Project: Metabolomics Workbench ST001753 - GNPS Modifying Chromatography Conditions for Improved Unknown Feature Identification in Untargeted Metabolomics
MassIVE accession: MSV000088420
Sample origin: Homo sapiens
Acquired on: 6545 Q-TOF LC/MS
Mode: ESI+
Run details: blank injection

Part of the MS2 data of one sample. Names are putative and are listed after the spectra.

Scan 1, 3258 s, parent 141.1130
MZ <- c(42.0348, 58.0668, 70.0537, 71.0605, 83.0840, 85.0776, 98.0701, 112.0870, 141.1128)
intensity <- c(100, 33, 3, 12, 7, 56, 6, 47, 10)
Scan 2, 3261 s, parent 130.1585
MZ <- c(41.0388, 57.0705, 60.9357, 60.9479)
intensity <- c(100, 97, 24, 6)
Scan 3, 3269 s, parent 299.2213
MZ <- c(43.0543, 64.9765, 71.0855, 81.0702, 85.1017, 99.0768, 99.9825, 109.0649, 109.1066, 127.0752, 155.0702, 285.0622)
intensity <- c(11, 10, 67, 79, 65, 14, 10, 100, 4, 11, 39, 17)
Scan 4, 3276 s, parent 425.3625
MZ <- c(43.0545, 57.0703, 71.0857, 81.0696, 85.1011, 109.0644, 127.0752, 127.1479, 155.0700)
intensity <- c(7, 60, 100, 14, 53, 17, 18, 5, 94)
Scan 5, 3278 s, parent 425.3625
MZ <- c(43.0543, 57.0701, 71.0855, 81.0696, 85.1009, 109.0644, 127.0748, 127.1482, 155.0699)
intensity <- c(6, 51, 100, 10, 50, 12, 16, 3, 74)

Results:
1 (141.1130): Putatively Methenamine (C6H12N4, [M+H]+): C1N2CN3CN1CN(C2)C3 No standard was run, so an isomer is possible.
Peaks:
141.1128: precursor
112.0870: C5H10N3+ (CH3N lost)
71.0605: C3H7N2+ (C3H6N2 lost)
42.0348: C2H4N+ (C4H9N3 lost)
2 (130.1585): The ion is C8H20N+.
Peaks:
57.0705: C4H9+ (C4H11N lost)
41.0388: C3H5+ (C5H15N lost)
3 (299.2213): C17H31O4+; most likely C17H30O4 as [M+H]+. No structure assigned.
Peaks:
155.0702: C8H11O3+
127.0752: C7H11O2+
109.0649: C7H9O+
85.1017: C6H13+
81.0702: C6H9+
71.0855: C5H11+
43.0543: C3H7+
Candidates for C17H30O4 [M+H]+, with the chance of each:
2-(7-methyloctoxycarbonyl)cyclohexane-1-carboxylic acid, CC(C)CCCCCCOC(=O)C1CCCCC1C(=O)O (in silico) 7%
Mono-isononyl-cyclohexane-1,2-dicarboxylate, CCCCC(C)CCCOC(=O)C1CCCCC1C(=O)O 5%
other 88%
4 (425.3625): DINCH, C26H48O4, [M+H]+, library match (level 2). SMILES CC(C)CCCCCCOC(=O)C1CCCCC1C(=O)OCCCCCCC(C)C.
Peaks:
155.0700: C8H11O3+
127.1479: C9H19+
127.0752: C7H11O2+
109.0644: C7H9O+
85.1011: C6H13+
81.0696: C6H9+
71.0857: C5H11+
57.0703: C4H9+
5 (425.3625): [M+H]+, C26H48O4, CC(C)CCCCCCOC(=O)C1CCCCC1C(=O)OCCCCCCC(C)C, DINCH [level 2] A positional isomer or stereoisomer could give the same spectrum.
Peaks:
155.0699: C8H11O3+
127.1482: C9H19+
127.0748: C7H11O2+
109.0644: C7H9O+
85.1009: C6H13+
81.0696: C6H9+
71.0855: C5H11+
57.0701: C4H9+
